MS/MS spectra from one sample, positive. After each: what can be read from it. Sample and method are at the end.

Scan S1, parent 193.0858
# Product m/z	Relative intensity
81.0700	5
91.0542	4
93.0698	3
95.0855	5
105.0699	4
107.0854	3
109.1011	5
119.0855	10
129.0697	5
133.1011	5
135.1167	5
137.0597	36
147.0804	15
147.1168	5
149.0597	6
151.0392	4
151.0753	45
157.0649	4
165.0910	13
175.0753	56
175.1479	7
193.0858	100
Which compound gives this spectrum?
Ion formula C11H13O3+; adduct and structure open. (p = 1.00). RT 419 s.
Peak formulas, by exact mass: 193.0858 precursor; 175.0753 C11H11O2+ (loss of H2O); 165.0910 C10H13O2+ (loss of CO); 157.0649 C11H9O+ (loss of 2 H2O); 151.0753 C9H11O2+ (loss of C2H2O); 151.0392 C8H7O3+ (loss of C3H6); 149.0597 C9H9O2+ (loss of C2H4O); 147.0804 C10H11O+ (loss of CH2O2); 137.0597 C8H9O2+ (loss of C3H4O); 129.0697 C10H9+ (loss of CH2O2 + H2O); 119.0855 C9H11+ (loss of C2H2O3); 109.1011 C8H13+ (loss of C3O3); 107.0854 C8H11+ (loss of C3H2O3); 105.0699 C8H9+ (loss of C3H4O3); 95.0855 C7H11+ (loss of C4H2O3); 93.0698 C7H9+ (loss of C4H4O3); 91.0542 C7H7+ (loss of C4H6O3); 81.0700 C6H9+ (loss of C5H4O3)

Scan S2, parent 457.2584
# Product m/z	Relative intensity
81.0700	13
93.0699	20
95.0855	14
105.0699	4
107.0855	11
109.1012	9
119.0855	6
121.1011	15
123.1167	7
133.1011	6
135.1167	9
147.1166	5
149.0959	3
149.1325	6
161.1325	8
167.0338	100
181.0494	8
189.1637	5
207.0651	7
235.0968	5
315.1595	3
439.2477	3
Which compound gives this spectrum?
Ion formula C27H37O6+; adduct and structure open. Likely class: Prenol lipids. (p = 1.00). RT 393 s.
Peak formulas, by exact mass: 235.0968 C13H15O4+; 207.0651 C11H11O4+; 189.1637 C14H21+; 181.0494 C9H9O4+; 167.0338 C8H7O4+; 161.1325 C12H17+; 149.1325 C11H17+; 147.1166 C11H15+; 135.1167 C10H15+; 133.1011 C10H13+; 123.1167 C9H15+; 119.0855 C9H11+; 109.1012 C8H13+; 107.0855 C8H11+; 105.0699 C8H9+; 95.0855 C7H11+; 93.0699 C7H9+; 81.0700 C6H9+

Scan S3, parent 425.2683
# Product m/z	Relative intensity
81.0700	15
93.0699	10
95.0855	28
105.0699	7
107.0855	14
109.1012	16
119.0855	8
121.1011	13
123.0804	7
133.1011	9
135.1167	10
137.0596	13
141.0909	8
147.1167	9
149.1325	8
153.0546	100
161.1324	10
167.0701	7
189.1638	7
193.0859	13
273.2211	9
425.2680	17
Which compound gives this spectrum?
Ion formula C27H37O4+; adduct and structure open. Likely class: Prenol lipids. (p = 0.99). RT 417 s.
Peak formulas, by exact mass: 425.2680 precursor; 273.2211 C19H29O+ (loss of C8H8O3); 193.0859 C11H13O3+; 189.1638 C14H21+; 167.0701 C9H11O3+; 161.1324 C12H17+; 153.0546 C8H9O3+; 149.1325 C11H17+; 147.1167 C11H15+; 141.0909 C8H13O2+; 137.0596 C8H9O2+; 135.1167 C10H15+; 133.1011 C10H13+; 123.0804 C8H11O+; 119.0855 C9H11+; 109.1012 C8H13+; 107.0855 C8H11+; 105.0699 C8H9+; 95.0855 C7H11+; 93.0699 C7H9+; 81.0700 C6H9+

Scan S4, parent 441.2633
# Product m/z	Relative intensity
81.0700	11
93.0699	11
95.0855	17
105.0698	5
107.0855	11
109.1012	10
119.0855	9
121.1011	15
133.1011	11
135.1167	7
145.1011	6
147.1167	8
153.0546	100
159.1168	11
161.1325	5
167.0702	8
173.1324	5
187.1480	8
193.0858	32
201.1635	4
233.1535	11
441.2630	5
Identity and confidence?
Ion formula C27H37O5+; adduct and structure open. (p = 0.99). RT 400 s.
Peak formulas, by exact mass: 441.2630 precursor; 233.1535 C15H21O2+; 201.1635 C15H21+; 193.0858 C11H13O3+; 187.1480 C14H19+; 173.1324 C13H17+; 167.0702 C9H11O3+; 161.1325 C12H17+; 159.1168 C12H15+; 153.0546 C8H9O3+; 147.1167 C11H15+; 145.1011 C11H13+; 135.1167 C10H15+; 133.1011 C10H13+; 119.0855 C9H11+; 109.1012 C8H13+; 107.0855 C8H11+; 105.0698 C8H9+; 95.0855 C7H11+; 93.0699 C7H9+; 81.0700 C6H9+

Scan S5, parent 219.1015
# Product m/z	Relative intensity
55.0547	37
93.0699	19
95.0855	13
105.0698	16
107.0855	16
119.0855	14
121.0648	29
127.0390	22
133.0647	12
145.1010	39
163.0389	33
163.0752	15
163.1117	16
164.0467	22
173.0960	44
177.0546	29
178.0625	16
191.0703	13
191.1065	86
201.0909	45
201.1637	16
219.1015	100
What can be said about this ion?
Ion formula C13H15O3+; adduct and structure open. (p = 0.99). RT 422 s.
Peak formulas, by exact mass: 219.1015 precursor; 201.0909 C13H13O2+ (loss of H2O); 191.1065 C12H15O2+ (loss of CO); 191.0703 C11H11O3+ (loss of C2H4); 178.0625 C10H10O3+•; 177.0546 C10H9O3+ (loss of C3H6); 173.0960 C12H13O+ (loss of CH2O2); 164.0467 C9H8O3+•; 163.1117 C11H15O+ (loss of C2O2); 163.0752 C10H11O2+ (loss of C3H4O); 163.0389 C9H7O3+ (loss of C4H8); 145.1010 C11H13+ (loss of C2H2O3); 133.0647 C9H9O+ (loss of C4H6O2); 127.0390 C6H7O3+ (loss of C7H8); 121.0648 C8H9O+ (loss of C5H6O2); 119.0855 C9H11+ (loss of C4H4O3); 107.0855 C8H11+ (loss of C5H4O3); 105.0698 C8H9+ (loss of C5H6O3); 95.0855 C7H11+ (loss of C6H4O3); 93.0699 C7H9+ (loss of C6H6O3); 55.0547 C4H7+ (loss of C9H8O3)

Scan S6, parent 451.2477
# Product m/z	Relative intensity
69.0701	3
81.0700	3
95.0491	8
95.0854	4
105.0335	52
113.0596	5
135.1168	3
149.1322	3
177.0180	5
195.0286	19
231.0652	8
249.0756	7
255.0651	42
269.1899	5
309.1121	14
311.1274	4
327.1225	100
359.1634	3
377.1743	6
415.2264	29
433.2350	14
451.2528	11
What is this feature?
Best ion formula, uncertain: C28H35O5+. Likely class: Benzene and substituted derivatives. (p = 0.86). RT 414 s.
Peak formulas, by exact mass: 451.2528 precursor; 415.2264 C28H31O3+ (loss of 2 H2O); 377.1743 C24H25O4+ (loss of C4H10O); 327.1225 C19H19O5+ (loss of C9H16); 311.1274 C19H19O4+ (loss of C9H16O); 309.1121 C19H17O4+ (loss of C9H18O); 269.1899 C19H25O+ (loss of C9H10O4); 255.0651 C15H11O4+ (loss of C13H24O); 249.0756 C13H13O5+; 231.0652 C13H11O4+; 195.0286 C9H7O5+; 177.0180 C9H5O4+; 113.0596 C6H9O2+; 105.0335 C7H5O+; 95.0491 C6H7O+

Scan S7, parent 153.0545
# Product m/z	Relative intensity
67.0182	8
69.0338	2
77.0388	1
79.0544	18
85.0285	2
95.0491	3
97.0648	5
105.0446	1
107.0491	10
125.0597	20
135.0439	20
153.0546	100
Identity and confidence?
Ion formula C8H9O3+; adduct and structure open. (p = 1.00). RT 416 s.
Peak formulas, by exact mass: 153.0546 precursor; 135.0439 C8H7O2+ (loss of H2O); 125.0597 C7H9O2+ (loss of CO); 107.0491 C7H7O+ (loss of CH2O2); 97.0648 C6H9O+ (loss of C2O2); 95.0491 C6H7O+ (loss of C2H2O2); 85.0285 C4H5O2+ (loss of C4H4O); 79.0544 C6H7+ (loss of C2H2O3); 77.0388 C6H5+ (loss of C2H4O3); 69.0338 C4H5O+ (loss of C4H4O2); 67.0182 C4H3O+ (loss of C4H6O2)

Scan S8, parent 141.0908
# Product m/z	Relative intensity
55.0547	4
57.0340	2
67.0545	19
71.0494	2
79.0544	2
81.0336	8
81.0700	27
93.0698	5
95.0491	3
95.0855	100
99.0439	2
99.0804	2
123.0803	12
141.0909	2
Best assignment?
Ion formula C8H13O2+; adduct and structure open. (p = 1.00). RT 407 s.
Peak formulas, by exact mass: 141.0909 precursor; 123.0803 C8H11O+ (loss of H2O); 95.0855 C7H11+ (loss of CH2O2); 93.0698 C7H9+ (loss of CH4O2); 81.0700 C6H9+ (loss of C2H4O2); 81.0336 C5H5O+ (loss of C3H8O); 67.0545 C5H7+ (loss of C3H6O2); 55.0547 C4H7+ (loss of C4H6O2)

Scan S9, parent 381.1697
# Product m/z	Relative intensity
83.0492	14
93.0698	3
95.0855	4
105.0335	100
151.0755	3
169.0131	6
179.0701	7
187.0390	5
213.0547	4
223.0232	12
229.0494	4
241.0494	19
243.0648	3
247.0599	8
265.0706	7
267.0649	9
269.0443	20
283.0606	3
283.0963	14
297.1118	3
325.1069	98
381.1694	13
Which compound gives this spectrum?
Ion formula C23H25O5+; adduct and structure open. Likely class: Benzene and substituted derivatives. (p = 0.99). RT 432 s.
Peak formulas, by exact mass: 381.1694 precursor; 325.1069 C19H17O5+ (loss of C4H8); 283.0963 C17H15O4+ (loss of C6H10O); 269.0443 C15H9O5+ (loss of C8H16); 267.0649 C16H11O4+ (loss of C7H14O); 247.0599 C13H11O5+ (loss of C10H14); 241.0494 C14H9O4+ (loss of C9H16O); 229.0494 C13H9O4+ (loss of C10H16O); 187.0390 C11H7O3+ (loss of C12H18O2); 179.0701 C10H11O3+; 169.0131 C7H5O5+; 105.0335 C7H5O+; 95.0855 C7H11+; 83.0492 C5H7O+

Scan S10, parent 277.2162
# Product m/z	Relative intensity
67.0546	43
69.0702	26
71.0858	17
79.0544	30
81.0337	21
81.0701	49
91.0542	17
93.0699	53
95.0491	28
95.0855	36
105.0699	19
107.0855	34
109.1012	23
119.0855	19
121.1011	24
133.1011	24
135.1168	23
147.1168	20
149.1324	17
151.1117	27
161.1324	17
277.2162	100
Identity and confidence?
Ion formula C18H29O2+; adduct and structure open. (p = 1.00). RT 396 s.
Peak formulas, by exact mass: 277.2162 precursor; 161.1324 C12H17+ (loss of C6H12O2); 151.1117 C10H15O+ (loss of C8H14O); 149.1324 C11H17+ (loss of C7H12O2); 147.1168 C11H15+ (loss of C7H14O2); 135.1168 C10H15+ (loss of C8H14O2); 133.1011 C10H13+ (loss of C8H16O2); 119.0855 C9H11+ (loss of C9H18O2); 109.1012 C8H13+ (loss of C10H16O2); 107.0855 C8H11+ (loss of C10H18O2); 105.0699 C8H9+ (loss of C10H20O2); 95.0855 C7H11+ (loss of C11H18O2); 95.0491 C6H7O+ (loss of C12H22O); 93.0699 C7H9+ (loss of C11H20O2); 91.0542 C7H7+ (loss of C11H22O2); 81.0701 C6H9+ (loss of C12H20O2); 81.0337 C5H5O+ (loss of C13H24O); 79.0544 C6H7+ (loss of C12H22O2); 71.0858 C5H11+; 69.0702 C5H9+; 67.0546 C5H7+

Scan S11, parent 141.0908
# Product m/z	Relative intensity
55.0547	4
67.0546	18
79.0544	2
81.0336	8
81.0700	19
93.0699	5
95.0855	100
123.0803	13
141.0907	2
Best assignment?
Ion formula C8H13O2+; adduct and structure open. (p = 1.00). RT 430 s.
Peak formulas, by exact mass: 141.0907 precursor; 123.0803 C8H11O+ (loss of H2O); 95.0855 C7H11+ (loss of CH2O2); 93.0699 C7H9+ (loss of CH4O2); 81.0700 C6H9+ (loss of C2H4O2); 81.0336 C5H5O+ (loss of C3H8O); 67.0546 C5H7+ (loss of C3H6O2); 55.0547 C4H7+ (loss of C4H6O2)

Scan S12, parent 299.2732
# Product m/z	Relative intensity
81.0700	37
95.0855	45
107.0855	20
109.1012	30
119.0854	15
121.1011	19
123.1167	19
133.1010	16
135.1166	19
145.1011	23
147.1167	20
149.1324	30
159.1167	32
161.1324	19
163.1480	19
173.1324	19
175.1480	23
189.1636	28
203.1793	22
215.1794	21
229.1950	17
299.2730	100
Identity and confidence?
Ion formula C22H35+; adduct and structure open. (p = 0.98). RT 412 s.
Peak formulas, by exact mass: 299.2730 precursor; 229.1950 C17H25+ (loss of C5H10); 215.1794 C16H23+ (loss of C6H12); 203.1793 C15H23+ (loss of C7H12); 189.1636 C14H21+ (loss of C8H14); 175.1480 C13H19+ (loss of C9H16); 173.1324 C13H17+ (loss of C9H18); 163.1480 C12H19+ (loss of C10H16); 161.1324 C12H17+ (loss of C10H18); 159.1167 C12H15+ (loss of C10H20); 149.1324 C11H17+ (loss of C11H18); 147.1167 C11H15+ (loss of C11H20); 145.1011 C11H13+ (loss of C11H22); 135.1166 C10H15+ (loss of C12H20); 133.1010 C10H13+ (loss of C12H22); 123.1167 C9H15+ (loss of C13H20); 119.0854 C9H11+ (loss of C13H24); 109.1012 C8H13+ (loss of C14H22); 107.0855 C8H11+ (loss of C14H24); 95.0855 C7H11+; 81.0700 C6H9+

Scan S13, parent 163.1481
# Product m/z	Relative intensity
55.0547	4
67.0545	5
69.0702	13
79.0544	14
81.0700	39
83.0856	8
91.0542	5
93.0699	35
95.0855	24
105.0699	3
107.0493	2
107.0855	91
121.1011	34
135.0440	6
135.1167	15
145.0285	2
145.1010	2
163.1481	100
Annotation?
Ion formula C12H19+; adduct and structure open. (p = 1.00). RT 414 s.
Peak formulas, by exact mass: 163.1481 precursor; 135.1167 C10H15+ (loss of C2H4); 107.0855 C8H11+ (loss of C4H8); 95.0855 C7H11+ (loss of C5H8); 93.0699 C7H9+ (loss of C5H10); 91.0542 C7H7+ (loss of C5H12); 83.0856 C6H11+ (loss of C6H8); 81.0700 C6H9+ (loss of C6H10); 79.0544 C6H7+ (loss of C6H12); 69.0702 C5H9+ (loss of C7H10); 67.0545 C5H7+ (loss of C7H12); 55.0547 C4H7+ (loss of C8H12)

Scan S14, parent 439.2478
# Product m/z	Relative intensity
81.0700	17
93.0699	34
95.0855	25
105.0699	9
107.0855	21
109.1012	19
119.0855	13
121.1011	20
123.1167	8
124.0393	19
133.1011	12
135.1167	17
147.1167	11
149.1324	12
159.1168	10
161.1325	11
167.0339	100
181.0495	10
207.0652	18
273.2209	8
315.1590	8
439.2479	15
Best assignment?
Ion formula C27H35O5+; adduct and structure open. This ion alone may not settle the call. (p = 0.95). RT 392 s.
Peak formulas, by exact mass: 439.2479 precursor; 315.1590 C19H23O4+ (loss of C8H12O); 273.2209 C19H29O+ (loss of C8H6O4); 207.0652 C11H11O4+; 181.0495 C9H9O4+; 167.0339 C8H7O4+; 161.1325 C12H17+; 159.1168 C12H15+; 149.1324 C11H17+; 147.1167 C11H15+; 135.1167 C10H15+; 133.1011 C10H13+; 123.1167 C9H15+; 119.0855 C9H11+; 109.1012 C8H13+; 107.0855 C8H11+; 105.0699 C8H9+; 95.0855 C7H11+; 93.0699 C7H9+; 81.0700 C6H9+

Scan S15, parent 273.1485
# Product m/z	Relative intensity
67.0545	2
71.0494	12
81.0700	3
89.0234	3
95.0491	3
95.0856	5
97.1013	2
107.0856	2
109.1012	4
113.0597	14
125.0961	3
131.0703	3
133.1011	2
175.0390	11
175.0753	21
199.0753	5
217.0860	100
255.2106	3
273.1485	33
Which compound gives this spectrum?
Ion formula C17H21O3+; adduct and structure open. (p = 0.99). RT 418 s.
Peak formulas, by exact mass: 273.1485 precursor; 217.0860 C13H13O3+ (loss of C4H8); 199.0753 C13H11O2+ (loss of C4H10O); 175.0753 C11H11O2+ (loss of C6H10O); 175.0390 C10H7O3+ (loss of C7H14); 113.0597 C6H9O2+ (loss of C11H12O); 95.0856 C7H11+ (loss of C10H10O3); 71.0494 C4H7O+

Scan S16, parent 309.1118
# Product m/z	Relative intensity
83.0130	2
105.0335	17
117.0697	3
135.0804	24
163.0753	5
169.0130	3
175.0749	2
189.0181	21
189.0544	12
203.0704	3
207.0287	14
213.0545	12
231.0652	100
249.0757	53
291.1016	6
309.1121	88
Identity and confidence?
Likely formula C19H16O4 ([M+H]+, ion C19H17O4+). (p = 0.99). RT 420 s.
Peak formulas, by exact mass: 309.1121 precursor; 291.1016 C19H15O3+ (loss of H2O); 231.0652 C13H11O4+ (loss of C6H6); 213.0545 C13H9O3+ (loss of C6H8O); 189.0544 C11H9O3+ (loss of C8H8O); 163.0753 C10H11O2+ (loss of C9H6O2); 135.0804 C9H11O+ (loss of C10H6O3); 105.0335 C7H5O+

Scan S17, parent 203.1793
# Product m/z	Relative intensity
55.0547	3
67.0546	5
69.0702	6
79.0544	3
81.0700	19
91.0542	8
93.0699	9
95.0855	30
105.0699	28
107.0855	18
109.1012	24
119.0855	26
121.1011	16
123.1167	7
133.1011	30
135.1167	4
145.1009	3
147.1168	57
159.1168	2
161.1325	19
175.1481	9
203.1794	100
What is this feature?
Ion formula C15H23+; adduct and structure open. (p = 1.00). RT 388 s.
Peak formulas, by exact mass: 203.1794 precursor; 175.1481 C13H19+ (loss of C2H4); 161.1325 C12H17+ (loss of C3H6); 159.1168 C12H15+ (loss of C3H8); 147.1168 C11H15+ (loss of C4H8); 145.1009 C11H13+ (loss of C4H10); 135.1167 C10H15+ (loss of C5H8); 133.1011 C10H13+ (loss of C5H10); 123.1167 C9H15+ (loss of C6H8); 119.0855 C9H11+ (loss of C6H12); 109.1012 C8H13+ (loss of C7H10); 107.0855 C8H11+ (loss of C7H12); 105.0699 C8H9+ (loss of C7H14); 95.0855 C7H11+ (loss of C8H12); 93.0699 C7H9+ (loss of C8H14); 91.0542 C7H7+ (loss of C8H16); 81.0700 C6H9+ (loss of C9H14); 79.0544 C6H7+ (loss of C9H16); 69.0702 C5H9+ (loss of C10H14); 67.0546 C5H7+ (loss of C10H16); 55.0547 C4H7+ (loss of C11H16)

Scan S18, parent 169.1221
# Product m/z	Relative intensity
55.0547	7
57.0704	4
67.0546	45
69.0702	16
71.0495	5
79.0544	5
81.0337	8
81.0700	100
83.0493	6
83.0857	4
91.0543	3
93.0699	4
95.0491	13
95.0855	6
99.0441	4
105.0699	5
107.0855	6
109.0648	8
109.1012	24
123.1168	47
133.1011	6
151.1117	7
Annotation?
Ion formula C10H17O2+; adduct and structure open. (p = 1.00). RT 423 s.
Peak formulas, by exact mass: 151.1117 C10H15O+ (loss of H2O); 133.1011 C10H13+ (loss of 2 H2O); 123.1168 C9H15+ (loss of CH2O2); 109.1012 C8H13+ (loss of C2H4O2); 109.0648 C7H9O+ (loss of C3H8O); 107.0855 C8H11+ (loss of C2H6O2); 105.0699 C8H9+ (loss of C2H8O2); 99.0441 C5H7O2+ (loss of C5H10); 95.0855 C7H11+ (loss of C3H6O2); 95.0491 C6H7O+ (loss of C4H10O); 93.0699 C7H9+ (loss of C3H8O2); 83.0493 C5H7O+ (loss of C5H10O); 81.0700 C6H9+ (loss of C4H8O2); 81.0337 C5H5O+ (loss of C5H12O); 79.0544 C6H7+ (loss of C4H10O2); 71.0495 C4H7O+ (loss of C6H10O); 69.0702 C5H9+ (loss of C5H8O2); 67.0546 C5H7+ (loss of C5H10O2); 55.0547 C4H7+ (loss of C6H10O2)

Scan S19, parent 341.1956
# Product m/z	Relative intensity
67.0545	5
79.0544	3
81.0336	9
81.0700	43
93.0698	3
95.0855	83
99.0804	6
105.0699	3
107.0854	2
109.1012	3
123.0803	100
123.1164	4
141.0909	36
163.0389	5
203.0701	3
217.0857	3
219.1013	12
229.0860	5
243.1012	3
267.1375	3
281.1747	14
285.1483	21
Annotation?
Ion formula C18H29O6+; adduct and structure open. (p = 0.98). RT 407 s.
Peak formulas, by exact mass: 281.1747 C16H25O4+ (loss of C2H4O2); 163.0389 C9H7O3+ (loss of C9H22O3); 141.0909 C8H13O2+; 123.0803 C8H11O+; 99.0804 C6H11O+; 95.0855 C7H11+; 81.0700 C6H9+; 81.0336 C5H5O+; 67.0545 C5H7+

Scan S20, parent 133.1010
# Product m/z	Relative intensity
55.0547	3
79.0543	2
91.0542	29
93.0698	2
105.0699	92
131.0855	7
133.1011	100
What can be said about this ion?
Ion formula C10H13+; adduct and structure open. (p = 1.00). RT 425 s.
Peak formulas, by exact mass: 133.1011 precursor; 105.0699 C8H9+ (loss of C2H4); 91.0542 C7H7+ (loss of C3H6)

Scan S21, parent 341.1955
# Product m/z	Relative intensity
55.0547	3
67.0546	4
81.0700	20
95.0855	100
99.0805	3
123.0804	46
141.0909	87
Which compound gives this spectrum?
Ion formula C18H29O6+; adduct and structure open. (p = 0.98). RT 442 s.
Peak formulas, by exact mass: 141.0909 C8H13O2+; 123.0804 C8H11O+; 95.0855 C7H11+; 81.0700 C6H9+

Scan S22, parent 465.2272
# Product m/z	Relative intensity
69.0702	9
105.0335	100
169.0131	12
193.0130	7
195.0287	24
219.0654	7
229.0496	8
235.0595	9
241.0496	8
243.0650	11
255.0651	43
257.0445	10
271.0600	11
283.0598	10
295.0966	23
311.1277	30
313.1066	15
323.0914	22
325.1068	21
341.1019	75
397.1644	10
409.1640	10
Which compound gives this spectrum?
Ion formula C28H33O6+; adduct and structure open. (p = 0.93). RT 400 s.
Peak formulas, by exact mass: 409.1640 C24H25O6+ (loss of C4H8); 397.1644 C23H25O6+ (loss of C5H8); 341.1019 C19H17O6+ (loss of C9H16); 325.1068 C19H17O5+ (loss of C9H16O); 323.0914 C19H15O5+ (loss of C9H18O); 313.1066 C18H17O5+ (loss of C10H16O); 311.1277 C19H19O4+ (loss of C9H14O2); 295.0966 C18H15O4+ (loss of C10H18O2); 283.0598 C16H11O5+ (loss of C12H22O); 271.0600 C15H11O5+ (loss of C13H22O); 257.0445 C14H9O5+; 255.0651 C15H11O4+; 243.0650 C14H11O4+; 241.0496 C14H9O4+; 235.0595 C12H11O5+; 229.0496 C13H9O4+; 219.0654 C12H11O4+; 195.0287 C9H7O5+; 193.0130 C9H5O5+; 169.0131 C7H5O5+; 105.0335 C7H5O+; 69.0702 C5H9+

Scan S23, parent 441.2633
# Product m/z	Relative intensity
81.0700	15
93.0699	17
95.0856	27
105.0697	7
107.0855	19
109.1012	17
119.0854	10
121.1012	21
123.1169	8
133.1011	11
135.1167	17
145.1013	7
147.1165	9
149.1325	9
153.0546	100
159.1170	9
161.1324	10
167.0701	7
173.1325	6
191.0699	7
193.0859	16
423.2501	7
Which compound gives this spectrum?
Ion formula C27H37O5+; adduct and structure open. (p = 0.99). RT 422 s.
Peak formulas, by exact mass: 193.0859 C11H13O3+; 191.0699 C11H11O3+; 173.1325 C13H17+; 167.0701 C9H11O3+; 161.1324 C12H17+; 159.1170 C12H15+; 153.0546 C8H9O3+; 149.1325 C11H17+; 147.1165 C11H15+; 145.1013 C11H13+; 135.1167 C10H15+; 133.1011 C10H13+; 123.1169 C9H15+; 119.0854 C9H11+; 109.1012 C8H13+; 107.0855 C8H11+; 105.0697 C8H9+; 95.0856 C7H11+; 93.0699 C7H9+; 81.0700 C6H9+

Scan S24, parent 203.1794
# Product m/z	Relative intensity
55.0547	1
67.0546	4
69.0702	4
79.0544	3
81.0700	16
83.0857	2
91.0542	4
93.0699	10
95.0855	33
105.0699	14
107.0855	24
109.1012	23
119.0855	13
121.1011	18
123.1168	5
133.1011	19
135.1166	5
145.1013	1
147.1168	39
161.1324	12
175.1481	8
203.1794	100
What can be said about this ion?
Ion formula C15H23+; adduct and structure open. (p = 1.00). RT 413 s.
Peak formulas, by exact mass: 203.1794 precursor; 175.1481 C13H19+ (loss of C2H4); 161.1324 C12H17+ (loss of C3H6); 147.1168 C11H15+ (loss of C4H8); 135.1166 C10H15+ (loss of C5H8); 133.1011 C10H13+ (loss of C5H10); 123.1168 C9H15+ (loss of C6H8); 119.0855 C9H11+ (loss of C6H12); 109.1012 C8H13+ (loss of C7H10); 107.0855 C8H11+ (loss of C7H12); 105.0699 C8H9+ (loss of C7H14); 95.0855 C7H11+ (loss of C8H12); 93.0699 C7H9+ (loss of C8H14); 91.0542 C7H7+ (loss of C8H16); 83.0857 C6H11+ (loss of C9H12); 81.0700 C6H9+ (loss of C9H14); 79.0544 C6H7+ (loss of C9H16); 69.0702 C5H9+ (loss of C10H14); 67.0546 C5H7+ (loss of C10H16)

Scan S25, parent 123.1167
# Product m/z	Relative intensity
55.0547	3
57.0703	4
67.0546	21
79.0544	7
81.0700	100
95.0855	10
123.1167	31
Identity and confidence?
Ion formula C9H15+; adduct and structure open. (p = 1.00). RT 423 s.
Peak formulas, by exact mass: 123.1167 precursor; 95.0855 C7H11+ (loss of C2H4); 81.0700 C6H9+ (loss of C3H6); 79.0544 C6H7+ (loss of C3H8); 67.0546 C5H7+ (loss of C4H8)

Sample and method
Source given for the study: environmental samples
Instrument: Q Exactive
Method: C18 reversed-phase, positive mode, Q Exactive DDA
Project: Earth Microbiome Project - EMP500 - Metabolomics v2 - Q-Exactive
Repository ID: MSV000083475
